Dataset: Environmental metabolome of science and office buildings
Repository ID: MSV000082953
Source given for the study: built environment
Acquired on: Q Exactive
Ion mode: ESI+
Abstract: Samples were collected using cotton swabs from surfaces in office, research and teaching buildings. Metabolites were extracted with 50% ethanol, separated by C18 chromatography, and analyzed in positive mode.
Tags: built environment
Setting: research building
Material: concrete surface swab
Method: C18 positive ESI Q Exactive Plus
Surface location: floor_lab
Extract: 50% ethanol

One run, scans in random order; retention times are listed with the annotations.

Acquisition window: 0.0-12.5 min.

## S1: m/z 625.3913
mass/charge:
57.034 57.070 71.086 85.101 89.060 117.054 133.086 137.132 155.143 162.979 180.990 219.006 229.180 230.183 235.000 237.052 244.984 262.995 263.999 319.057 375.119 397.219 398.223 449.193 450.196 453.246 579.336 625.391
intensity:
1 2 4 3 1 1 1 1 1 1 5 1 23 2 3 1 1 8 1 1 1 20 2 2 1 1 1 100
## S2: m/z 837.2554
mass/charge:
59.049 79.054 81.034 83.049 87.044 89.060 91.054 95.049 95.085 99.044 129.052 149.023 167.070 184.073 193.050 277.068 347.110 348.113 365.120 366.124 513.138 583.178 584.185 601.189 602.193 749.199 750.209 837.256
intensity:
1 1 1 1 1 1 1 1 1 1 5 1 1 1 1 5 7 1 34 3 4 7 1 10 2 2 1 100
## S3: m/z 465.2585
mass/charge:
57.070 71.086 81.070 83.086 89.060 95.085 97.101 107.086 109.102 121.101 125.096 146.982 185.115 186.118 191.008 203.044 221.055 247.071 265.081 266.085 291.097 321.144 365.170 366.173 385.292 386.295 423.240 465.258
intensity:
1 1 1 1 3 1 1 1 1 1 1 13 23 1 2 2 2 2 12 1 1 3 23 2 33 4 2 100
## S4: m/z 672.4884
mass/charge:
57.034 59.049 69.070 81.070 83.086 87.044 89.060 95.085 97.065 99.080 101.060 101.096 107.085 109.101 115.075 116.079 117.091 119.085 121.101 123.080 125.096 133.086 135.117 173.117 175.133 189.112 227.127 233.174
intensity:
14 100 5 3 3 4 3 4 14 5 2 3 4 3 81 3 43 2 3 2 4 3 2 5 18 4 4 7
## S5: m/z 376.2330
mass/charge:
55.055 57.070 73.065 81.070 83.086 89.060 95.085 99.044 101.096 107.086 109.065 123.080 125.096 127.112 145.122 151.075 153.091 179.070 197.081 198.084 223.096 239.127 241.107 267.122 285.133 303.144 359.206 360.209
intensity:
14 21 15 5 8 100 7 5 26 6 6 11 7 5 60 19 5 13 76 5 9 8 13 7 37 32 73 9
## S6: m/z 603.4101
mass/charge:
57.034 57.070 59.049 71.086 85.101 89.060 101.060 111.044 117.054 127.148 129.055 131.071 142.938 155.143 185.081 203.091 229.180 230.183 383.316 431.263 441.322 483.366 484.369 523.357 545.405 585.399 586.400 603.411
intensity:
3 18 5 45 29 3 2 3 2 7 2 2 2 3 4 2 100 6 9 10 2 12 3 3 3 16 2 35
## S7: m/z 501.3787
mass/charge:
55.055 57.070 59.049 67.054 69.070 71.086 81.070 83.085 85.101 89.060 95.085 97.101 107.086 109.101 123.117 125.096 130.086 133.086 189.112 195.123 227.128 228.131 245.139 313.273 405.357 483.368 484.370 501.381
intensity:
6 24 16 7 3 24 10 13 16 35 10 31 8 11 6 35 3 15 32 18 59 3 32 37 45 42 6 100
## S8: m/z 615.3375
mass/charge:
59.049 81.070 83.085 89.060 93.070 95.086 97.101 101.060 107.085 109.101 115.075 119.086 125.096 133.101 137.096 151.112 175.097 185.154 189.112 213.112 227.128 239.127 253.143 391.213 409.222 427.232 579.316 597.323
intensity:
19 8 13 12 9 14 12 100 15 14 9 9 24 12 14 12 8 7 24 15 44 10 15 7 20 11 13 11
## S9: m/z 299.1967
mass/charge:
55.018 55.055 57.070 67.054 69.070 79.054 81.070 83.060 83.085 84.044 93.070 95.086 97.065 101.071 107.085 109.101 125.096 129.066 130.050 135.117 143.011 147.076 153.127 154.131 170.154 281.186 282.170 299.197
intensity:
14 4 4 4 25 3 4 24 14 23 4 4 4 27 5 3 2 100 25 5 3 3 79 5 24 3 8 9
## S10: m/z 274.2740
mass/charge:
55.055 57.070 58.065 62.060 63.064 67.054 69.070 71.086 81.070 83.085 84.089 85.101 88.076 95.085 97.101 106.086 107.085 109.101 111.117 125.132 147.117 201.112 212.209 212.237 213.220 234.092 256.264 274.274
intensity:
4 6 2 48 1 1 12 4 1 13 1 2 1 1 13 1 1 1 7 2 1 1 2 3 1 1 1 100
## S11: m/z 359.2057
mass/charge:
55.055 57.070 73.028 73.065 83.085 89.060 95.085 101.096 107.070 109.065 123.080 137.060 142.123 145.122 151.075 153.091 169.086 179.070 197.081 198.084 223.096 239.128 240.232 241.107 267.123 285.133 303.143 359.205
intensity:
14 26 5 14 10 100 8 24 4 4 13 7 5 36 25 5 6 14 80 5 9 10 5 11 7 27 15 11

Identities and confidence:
S1 (625.3913): C32H58NaO10+; most likely C32H58O10 as [M+Na]+. No structure assigned. Another ion of the same compound would help confirm this. Retention 8.20 min.
Fragment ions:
57.034 C3H5O+
57.070 C4H9+
71.086 C5H11+
85.101 C6H13+
89.060 C4H9O2+
155.143 C10H19O+
229.180 C13H25O3+
397.219 C19H34NaO7+
453.246 C22H38NaO8+
625.391 C32H58NaO10+ precursor
S2 (837.2554): C40H46NaO18+; most likely C40H46O18 as [M+Na]+. No structure assigned. Retention 5.23 min.
Fragment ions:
129.052 C4H10NaO3+
277.068 C12H14NaO6+
347.110 C16H20NaO7+
365.120 C16H22NaO8+
583.178 C28H32NaO12+
601.189 C28H34NaO13+
837.256 C40H46NaO18+ precursor
Candidates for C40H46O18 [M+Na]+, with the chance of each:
O=C(OCCOCCO)c1ccccc1C(=O)OCCOCCOC(=O)c1ccccc1C(=O)OCCOCCOC(=O)c1ccccc1C(=O)OCCOCCO (in silico) 0.14
COCC(O)COC(=O)c1ccccc1C(=O)OCCOCCOC(=O)c1ccccc1C(=O)OCCOCCOC(=O)c1ccccc1C(=O)OCC(O)COC (in silico) 0.04
none of these 0.82
S3 (465.2585): C20H43NaO8P+; most likely C20H43O8P as [M+Na]+. No structure assigned. Class: Organic phosphoric acids and derivatives. Retention 6.74 min.
Fragment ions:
89.060 C4H9O2+
146.982 C2H5NaO4P+
185.115 C8H18NaO3+
191.008 C4H9NaO5P+
203.044 C6H13NaO4P+
221.055 C6H15NaO5P+
247.071 C8H17NaO5P+
265.081 C8H19NaO6P+
321.144 C12H27NaO6P+
365.170 C14H31NaO7P+
385.292 C20H42NaO5+ loss of HPO3
465.258 C20H43NaO8P+ precursor
Candidates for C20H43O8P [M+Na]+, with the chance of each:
CCCCOCCOCCOP(=O)(OCCOCCCC)OCCOCCCC (in silico) 0.17
CCCCCCCCCCCCOCCOCCOCCOCCOP(=O)(O)O 0.03
none of these 0.80
S4 (672.4884): C33H70NO12+; most likely C33H66O12 as [M+NH4]+. No structure assigned. Class: Organooxygen compounds. Retention 6.02 min.
Fragment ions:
57.034 C3H5O+
59.049 C3H7O+
69.070 C5H9+
87.044 C4H7O2+
97.065 C6H9O+
99.080 C6H11O+
115.075 C6H11O2+
117.091 C6H13O2+
125.096 C8H13O+
173.117 C9H17O3+
175.133 C9H19O3+
233.174 C12H25O4+
Candidates, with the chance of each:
CC(O)COC(C)COC(C)COC(C)COC(C)COC(C)COC(C)COC(C)COC(C)COC(C)COCC1CO1 as [M+NH4]+ (in silico) 0.15
CC(O)COC(C)COC(C)COCCN(CCOCC(C)OCC(C)OCC(C)O)CCOC(C)COC(C)COC(C)CO as [M+H]+ 0.13
none of these 0.72
S5 (376.2330): C18H34NO7+; most likely C18H30O7 as [M+NH4]+. No structure assigned. Retention 4.97 min.
Fragment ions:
55.055 C4H7+
57.070 C4H9+
73.065 C4H9O+
81.070 C6H9+
83.086 C6H11+
89.060 C4H9O2+
95.085 C7H11+
99.044 C5H7O2+
101.096 C6H13O+
107.086 C8H11+
109.065 C7H9O+
123.080 C8H11O+
125.096 C8H13O+
127.112 C8H15O+
145.122 C8H17O2+
151.075 C9H11O2+
153.091 C9H13O2+
179.070 C10H11O3+
197.081 C10H13O4+
303.144 C14H23O7+ loss of C4H11N
359.206 C18H31O7+ loss of NH3
S6 (603.4101): Ion formula probably C32H59O10+. Retention 8.01 min.
Fragment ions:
57.070 C4H9+
59.049 C3H7O+
71.086 C5H11+
85.101 C6H13+
127.148 C9H19+
185.081 C9H13O4+
229.180 C13H25O3+
383.316 C23H43O4+
431.263 C22H39O8+
585.399 C32H57O9+ loss of H2O
603.411 C32H59O10+ precursor
S7 (501.3787): Ion formula probably C28H53O7+. Retention 8.59 min.
Fragment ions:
55.055 C4H7+
57.070 C4H9+
59.049 C3H7O+
67.054 C5H7+
69.070 C5H9+
71.086 C5H11+
81.070 C6H9+
83.085 C6H11+
85.101 C6H13+
95.085 C7H11+
97.101 C7H13+
107.086 C8H11+
109.101 C8H13+
123.117 C9H15+
125.096 C8H13O+
189.112 C9H17O4+
195.123 C8H19O5+
227.128 C12H19O4+
245.139 C12H21O5+
313.273 C19H37O3+
405.357 C23H49O5+ loss of C5H4O2
483.368 C28H51O6+ loss of H2O
501.381 C28H53O7+ precursor
S8 (615.3375): C31H51O12+; most likely C31H50O12 as [M+H]+. No structure assigned. Retention 5.91 min.
Fragment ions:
59.049 C3H7O+
81.070 C6H9+
83.085 C6H11+
89.060 C4H9O2+
93.070 C7H9+
95.086 C7H11+
97.101 C7H13+
101.060 C5H9O2+
107.085 C8H11+
109.101 C8H13+
115.075 C6H11O2+
119.086 C9H11+
125.096 C8H13O+
133.101 C10H13+
137.096 C9H13O+
151.112 C10H15O+
175.097 C8H15O4+
185.154 C11H21O2+
189.112 C9H17O4+
213.112 C11H17O4+
227.128 C12H19O4+
239.127 C13H19O4+
253.143 C14H21O4+
391.213 C22H31O6+
409.222 C22H33O7+
427.232 C22H35O8+
579.316 C31H47O10+ loss of 2 H2O
S9 (299.1967): C15H27N2O4+; most likely C15H26N2O4 as [M+H]+. No structure assigned. Class: Carboxylic acids and derivatives. Retention 4.72 min.
Fragment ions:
55.018 C3H3O+
69.070 C5H9+
83.060 C4H7N2+
83.085 C6H11+
84.044 C4H6NO+
93.070 C7H9+
97.065 C6H9O+
101.071 C4H9N2O+
107.085 C8H11+
129.066 C5H9N2O2+
130.050 C5H8NO3+
135.117 C10H15+
153.127 C10H17O+
170.154 C10H20NO+
282.170 C15H24NO4+ loss of NH3
299.197 C15H27N2O4+ precursor
S10 (274.2740): C16H36NO2+; most likely C16H35NO2 as [M+H]+. No structure assigned. Class: Organonitrogen compounds. Retention 5.27 min.
Fragment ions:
55.055 C4H7+
57.070 C4H9+
62.060 C2H8NO+
69.070 C5H9+
71.086 C5H11+
83.085 C6H11+
97.101 C7H13+
111.117 C8H15+
212.237 C14H30N+ loss of C2H6O2
274.274 C16H36NO2+ precursor
Candidates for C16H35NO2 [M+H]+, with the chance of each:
2-(2-hydroxyethylamino)tetradecan-1-ol, CCCCCCCCCCCCC(CO)NCCO 0.10
none of these 0.90
S11 (359.2057): C18H31O7+; most likely C18H30O7 as [M+H]+. No structure assigned. Retention 4.96 min.
Fragment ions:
55.055 C4H7+
57.070 C4H9+
73.028 C3H5O2+
73.065 C4H9O+
83.085 C6H11+
89.060 C4H9O2+
95.085 C7H11+
101.096 C6H13O+
109.065 C7H9O+
123.080 C8H11O+
137.060 C8H9O2+
145.122 C8H17O2+
151.075 C9H11O2+
153.091 C9H13O2+
169.086 C9H13O3+
179.070 C10H11O3+
197.081 C10H13O4+
239.128 C13H19O4+
241.107 C12H17O5+
285.133 C14H21O6+ loss of C4H10O
303.143 C14H23O7+ loss of C4H8
359.205 C18H31O7+ precursor
